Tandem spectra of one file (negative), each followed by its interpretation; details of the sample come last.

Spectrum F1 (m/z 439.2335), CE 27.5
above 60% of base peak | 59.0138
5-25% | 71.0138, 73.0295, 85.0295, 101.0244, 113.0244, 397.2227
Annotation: Ion C23H35O8-, likely [M-H]- of C23H36O8; structure open. Likely class: Prenol lipids.
Fragment ions: 59.0138 C2H3O2-; 71.0138 C3H3O2-; 73.0295 C3H5O2-; 85.0295 C4H5O2-; 101.0244 C4H5O3-; 113.0244 C5H5O3-; 397.2227 C21H33O7-

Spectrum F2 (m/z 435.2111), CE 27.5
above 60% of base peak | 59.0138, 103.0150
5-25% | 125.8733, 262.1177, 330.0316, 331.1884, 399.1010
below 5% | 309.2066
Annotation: Not annotated.

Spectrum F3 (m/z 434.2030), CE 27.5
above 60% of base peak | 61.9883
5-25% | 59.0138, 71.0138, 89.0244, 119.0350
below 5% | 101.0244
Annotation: Level 4: C19H32NO10-.
Fragment ions: 59.0138 C2H3O2-; 71.0138 C3H3O2-; 89.0244 C3H5O3-; 101.0244 C4H5O3-; 119.0350 C4H7O4-

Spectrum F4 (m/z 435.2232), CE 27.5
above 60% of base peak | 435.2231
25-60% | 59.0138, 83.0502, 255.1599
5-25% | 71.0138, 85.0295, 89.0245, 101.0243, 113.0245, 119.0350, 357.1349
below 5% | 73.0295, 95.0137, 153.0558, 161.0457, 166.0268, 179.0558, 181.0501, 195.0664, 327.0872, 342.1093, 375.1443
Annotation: Ion C20H35O10-, likely [M-H]- of C20H36O10; structure open.
Fragment ions: 59.0138 C2H3O2-; 71.0138 C3H3O2-; 73.0295 C3H5O2-; 83.0502 C5H7O-; 85.0295 C4H5O2-; 89.0245 C3H5O3-; 95.0137 C5H3O2-; 101.0243 C4H5O3-; 113.0245 C5H5O3-; 119.0350 C4H7O4-; 153.0558 C8H9O3-; 161.0457 C6H9O5-; 179.0558 C6H11O6-; 181.0501 C9H9O4-; 195.0664 C10H11O4-; 255.1599 C14H23O4-; 435.2231 C20H35O10- (precursor)

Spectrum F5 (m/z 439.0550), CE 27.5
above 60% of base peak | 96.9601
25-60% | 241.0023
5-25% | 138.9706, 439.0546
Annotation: Ion C15H19O13S-, likely [M-H]- of C15H20O13S; structure open.
Fragment ions: 96.9601 HO4S-; 138.9706 C2H3O5S-; 241.0023 C6H9O8S-; 439.0546 C15H19O13S- (precursor)
Ranked candidates for C15H20O13S [M-H]-: COc1cc(C(=O)O)cc(OC)c1OC1OC(COS(=O)(=O)O)C(O)C(O)C1O (in silico): 0.16; other: 0.84

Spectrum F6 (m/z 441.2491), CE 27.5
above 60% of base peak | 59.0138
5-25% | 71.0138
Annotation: Composition C23H37O8-; not identified further.
Fragment ions: 59.0138 C2H3O2-; 71.0138 C3H3O2-

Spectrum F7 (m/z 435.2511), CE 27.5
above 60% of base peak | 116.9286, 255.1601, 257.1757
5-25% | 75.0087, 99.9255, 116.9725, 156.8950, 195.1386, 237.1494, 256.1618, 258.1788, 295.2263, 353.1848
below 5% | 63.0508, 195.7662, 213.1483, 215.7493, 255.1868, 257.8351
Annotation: Unknown.

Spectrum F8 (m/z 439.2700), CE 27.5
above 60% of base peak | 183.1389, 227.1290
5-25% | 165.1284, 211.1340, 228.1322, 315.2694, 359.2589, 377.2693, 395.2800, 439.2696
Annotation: Ion C24H39O7-; neutral C24H40O7, RDBE 5; structure open.
Fragment ions: 165.1284 C11H17O-; 183.1389 C11H19O2-; 211.1340 C12H19O3-; 227.1290 C12H19O4-; 315.2694 C22H35O-; 359.2589 C23H35O3-; 377.2693 C23H37O4-; 395.2800 C23H39O5-; 439.2696 C24H39O7- (precursor)

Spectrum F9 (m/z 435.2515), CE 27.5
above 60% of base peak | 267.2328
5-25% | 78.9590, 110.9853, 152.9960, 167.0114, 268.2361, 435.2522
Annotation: [M-H]- of LPA 18:1, C21H41O7P.
Fragment ions: 78.9590 O3P-; 110.9853 CH4O4P-; 152.9960 C3H6O5P-; 167.0114 C4H8O5P-; 267.2328 C17H31O2-; 435.2522 C21H40O7P- (precursor)

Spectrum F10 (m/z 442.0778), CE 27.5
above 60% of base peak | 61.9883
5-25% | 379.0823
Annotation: Level 4: C21H16NO10-.

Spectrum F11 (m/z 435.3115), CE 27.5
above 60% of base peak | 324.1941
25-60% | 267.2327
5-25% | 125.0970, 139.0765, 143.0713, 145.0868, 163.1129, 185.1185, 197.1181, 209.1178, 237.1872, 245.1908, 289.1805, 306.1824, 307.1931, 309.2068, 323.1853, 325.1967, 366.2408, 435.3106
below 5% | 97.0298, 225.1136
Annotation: Ion C26H43O5-, likely [M-H]- of C26H44O5; structure open.
Fragment ions: 97.0298 C5H5O2-; 125.0970 C8H13O-; 139.0765 C8H11O2-; 143.0713 C7H11O3-; 145.0868 C7H13O3-; 163.1129 C11H15O-; 185.1185 C10H17O3-; 197.1181 C11H17O3-; 209.1178 C12H17O3-; 225.1136 C12H17O4-; 237.1872 C15H25O2-; 245.1908 C17H25O-; 267.2327 C17H31O2-; 289.1805 C18H25O3-; 309.2068 C18H29O4-; 324.1941 C18H28O5-•; 366.2408 C21H34O5-•; 435.3106 C26H43O5- (precursor)

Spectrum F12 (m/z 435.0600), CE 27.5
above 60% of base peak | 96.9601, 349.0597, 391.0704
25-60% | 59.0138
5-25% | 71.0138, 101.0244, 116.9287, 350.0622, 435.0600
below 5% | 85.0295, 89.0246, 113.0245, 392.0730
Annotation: Ion C16H19O12S-, likely [M-H]- of C16H20O12S; structure open.
Fragment ions: 59.0138 C2H3O2-; 71.0138 C3H3O2-; 85.0295 C4H5O2-; 89.0246 C3H5O3-; 96.9601 HO4S-; 101.0244 C4H5O3-; 113.0245 C5H5O3-; 349.0597 C13H17O9S-; 391.0704 C15H19O10S-; 435.0600 C16H19O12S- (precursor)

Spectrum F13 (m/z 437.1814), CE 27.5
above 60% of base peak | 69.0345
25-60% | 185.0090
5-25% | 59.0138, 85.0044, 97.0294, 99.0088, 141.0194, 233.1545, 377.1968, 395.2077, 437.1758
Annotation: Ion C22H29O9-, likely [M-H]- of C22H30O9; structure open.
Fragment ions: 59.0138 C2H3O2-; 69.0345 C4H5O-; 97.0294 C5H5O2-; 99.0088 C4H3O3-; 141.0194 C6H5O4-; 185.0090 C7H5O6-; 233.1545 C15H21O2-

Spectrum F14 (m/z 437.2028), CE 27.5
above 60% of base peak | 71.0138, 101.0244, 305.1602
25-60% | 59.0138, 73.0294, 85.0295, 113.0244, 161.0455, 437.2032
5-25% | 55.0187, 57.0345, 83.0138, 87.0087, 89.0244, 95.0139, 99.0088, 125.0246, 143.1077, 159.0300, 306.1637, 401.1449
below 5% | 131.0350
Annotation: Level 3: related to the [M-H]- ion of 1-Octen-3-yl primeveroside, C=CC(CCCCC)OC1OC(COC2OCC(O)C(O)C2O)C(O)C(O)C1O, with +O (+15.9949 Da). Likely C19H34O11, observed as [M-H]-. Most simply an extra oxygen (hydroxylated or oxidized form), position undetermined.
Fragment ions: 57.0345 C3H5O-; 59.0138 C2H3O2-; 71.0138 C3H3O2-; 73.0294 C3H5O2-; 83.0138 C4H3O2-; 85.0295 C4H5O2-; 87.0087 C3H3O3-; 89.0244 C3H5O3-; 95.0139 C5H3O2-; 99.0088 C4H3O3-; 101.0244 C4H5O3-; 113.0244 C5H5O3-; 125.0246 C6H5O3-; 131.0350 C5H7O4-; 143.1077 C8H15O2-; 159.0300 C6H7O5-; 161.0455 C6H9O5-; 305.1602 C14H25O7-; 437.2032 C19H33O11- (precursor)

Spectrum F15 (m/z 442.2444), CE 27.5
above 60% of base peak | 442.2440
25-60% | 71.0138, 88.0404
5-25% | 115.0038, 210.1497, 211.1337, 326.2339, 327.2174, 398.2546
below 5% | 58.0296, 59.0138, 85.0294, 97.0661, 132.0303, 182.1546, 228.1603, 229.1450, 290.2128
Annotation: Ion C22H36NO8-, likely [M-H]- of C22H37NO8; structure open. Likely class: Carboxylic acids and derivatives.
Fragment ions: 58.0296 C2H4NO-; 59.0138 C2H3O2-; 71.0138 C3H3O2-; 85.0294 C4H5O2-; 88.0404 C3H6NO2-; 97.0661 C6H9O-; 115.0038 C4H3O4-; 132.0303 C4H6NO4-; 182.1546 C11H20NO-; 210.1497 C12H20NO2-; 211.1337 C12H19O3-; 228.1603 C12H22NO3-; 229.1450 C12H21O4-; 290.2128 C18H28NO2-; 326.2339 C18H32NO4-; 327.2174 C18H31O5-; 398.2546 C21H36NO6-; 442.2440 C22H36NO8- (precursor)

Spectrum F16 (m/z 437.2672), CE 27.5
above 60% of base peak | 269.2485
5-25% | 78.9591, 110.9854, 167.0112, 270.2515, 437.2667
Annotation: Ion C21H42O7P-, likely [M-H]- of C21H43O7P; structure open. Likely class: Glycerophospholipids.
Fragment ions: 78.9591 O3P-; 110.9854 CH4O4P-; 167.0112 C4H8O5P-; 269.2485 C17H33O2-; 437.2667 C21H42O7P- (precursor)
Ranked candidates for C21H43O7P [M-H]-: CCCCCCCCCCCCCCCCC(=O)OCC(O)COP(=O)(O)OC (in silico): 0.15; CCCCCCCCCCCCCCCCC(=O)OC(CO)COP(=O)(O)OC (in silico): 0.03; other: 0.82

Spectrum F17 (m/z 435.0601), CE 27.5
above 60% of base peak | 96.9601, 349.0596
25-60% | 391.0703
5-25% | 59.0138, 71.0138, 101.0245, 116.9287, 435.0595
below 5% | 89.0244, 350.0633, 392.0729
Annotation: Ion C16H19O12S-, likely [M-H]- of C16H20O12S; structure open.
Fragment ions: 59.0138 C2H3O2-; 71.0138 C3H3O2-; 89.0244 C3H5O3-; 96.9601 HO4S-; 101.0245 C4H5O3-; 349.0596 C13H17O9S-; 391.0703 C15H19O10S-; 435.0595 C16H19O12S- (precursor)

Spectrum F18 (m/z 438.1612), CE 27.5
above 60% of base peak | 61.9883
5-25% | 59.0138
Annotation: Level 4: C17H28NO12-.
Fragment ions: 59.0138 C2H3O2-

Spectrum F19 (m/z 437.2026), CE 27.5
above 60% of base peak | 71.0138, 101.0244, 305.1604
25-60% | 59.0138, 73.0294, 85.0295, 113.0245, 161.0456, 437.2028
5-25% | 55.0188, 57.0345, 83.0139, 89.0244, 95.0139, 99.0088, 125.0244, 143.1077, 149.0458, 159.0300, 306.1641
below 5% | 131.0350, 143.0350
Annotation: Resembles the [M-H]- spectrum of 1-Octen-3-yl primeveroside (C=CC(CCCCC)OC1OC(COC2OCC(O)C(O)C2O)C(O)C(O)C1O, m/z 421.2079); the precursor differs by +O. Likely C19H34O11, observed as [M-H]-. Most simply an extra oxygen (hydroxylated or oxidized form), position undetermined.
Fragment ions: 57.0345 C3H5O-; 59.0138 C2H3O2-; 71.0138 C3H3O2-; 73.0294 C3H5O2-; 83.0139 C4H3O2-; 85.0295 C4H5O2-; 89.0244 C3H5O3-; 95.0139 C5H3O2-; 99.0088 C4H3O3-; 101.0244 C4H5O3-; 113.0245 C5H5O3-; 125.0244 C6H5O3-; 131.0350 C5H7O4-; 143.0350 C6H7O4-; 143.1077 C8H15O2-; 149.0458 C5H9O5-; 159.0300 C6H7O5-; 161.0456 C6H9O5-; 305.1604 C14H25O7-; 437.2028 C19H33O11- (precursor)

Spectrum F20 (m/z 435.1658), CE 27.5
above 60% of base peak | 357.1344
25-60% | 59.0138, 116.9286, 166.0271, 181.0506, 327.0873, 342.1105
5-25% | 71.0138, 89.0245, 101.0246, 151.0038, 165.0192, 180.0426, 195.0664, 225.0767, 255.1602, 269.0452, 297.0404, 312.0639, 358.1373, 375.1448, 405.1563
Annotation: Composition C22H27O9-; not identified further.
Fragment ions: 59.0138 C2H3O2-; 71.0138 C3H3O2-; 89.0245 C3H5O3-; 101.0246 C4H5O3-; 165.0192 C8H5O4-; 166.0271 C8H6O4-•; 180.0426 C9H8O4-•; 181.0506 C9H9O4-; 195.0664 C10H11O4-; 225.0767 C11H13O5-; 255.1602 C14H23O4-; 342.1105 C19H18O6-•; 357.1344 C20H21O6-; 375.1448 C20H23O7-; 405.1563 C21H25O8-

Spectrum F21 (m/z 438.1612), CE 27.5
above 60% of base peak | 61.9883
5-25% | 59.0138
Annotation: Precursor ion composition C17H28NO12-; no structure assigned.
Fragment ions: 59.0138 C2H3O2-

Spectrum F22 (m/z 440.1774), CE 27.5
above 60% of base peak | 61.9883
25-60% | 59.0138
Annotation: Level 4: C17H30NO12-.
Fragment ions: 59.0138 C2H3O2-

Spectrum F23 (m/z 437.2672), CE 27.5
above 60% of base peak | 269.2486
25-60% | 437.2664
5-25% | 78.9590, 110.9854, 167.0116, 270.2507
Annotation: Ion C21H42O7P-, likely [M-H]- of C21H43O7P; structure open. Likely class: Glycerophospholipids.
Fragment ions: 78.9590 O3P-; 110.9854 CH4O4P-; 167.0116 C4H8O5P-; 269.2486 C17H33O2-; 437.2664 C21H42O7P- (precursor)
Ranked candidates for C21H43O7P [M-H]-: CCCCCCCCCCCCCCCCC(=O)OCC(O)COP(=O)(O)OC (in silico): 0.15; CCCCCCCCCCCCCCCCC(=O)OC(CO)COP(=O)(O)OC (in silico): 0.03; other: 0.82

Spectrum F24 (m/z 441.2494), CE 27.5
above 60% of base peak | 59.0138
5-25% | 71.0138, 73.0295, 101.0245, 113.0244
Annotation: Composition C23H37O8-; not identified further.
Fragment ions: 59.0138 C2H3O2-; 71.0138 C3H3O2-; 73.0295 C3H5O2-; 101.0245 C4H5O3-; 113.0244 C5H5O3-

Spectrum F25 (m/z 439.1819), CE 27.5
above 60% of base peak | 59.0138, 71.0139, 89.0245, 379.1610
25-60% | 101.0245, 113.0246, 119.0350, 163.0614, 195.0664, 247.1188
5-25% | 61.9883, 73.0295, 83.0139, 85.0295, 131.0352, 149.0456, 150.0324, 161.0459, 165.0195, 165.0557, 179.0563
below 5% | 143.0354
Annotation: Composition C18H31O12-; not identified further.
Fragment ions: 59.0138 C2H3O2-; 71.0139 C3H3O2-; 73.0295 C3H5O2-; 83.0139 C4H3O2-; 85.0295 C4H5O2-; 89.0245 C3H5O3-; 101.0245 C4H5O3-; 113.0246 C5H5O3-; 119.0350 C4H7O4-; 131.0352 C5H7O4-; 143.0354 C6H7O4-; 149.0456 C5H9O5-; 150.0324 C8H6O3-•; 161.0459 C6H9O5-; 163.0614 C6H11O5-; 165.0195 C8H5O4-; 165.0557 C9H9O3-; 179.0563 C6H11O6-; 195.0664 C10H11O4-; 247.1188 C11H19O6-; 379.1610 C16H27O10-

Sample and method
Organism listed for the study: Rostellularia procumbens
Mass spectrometer: Q Exactive
Project: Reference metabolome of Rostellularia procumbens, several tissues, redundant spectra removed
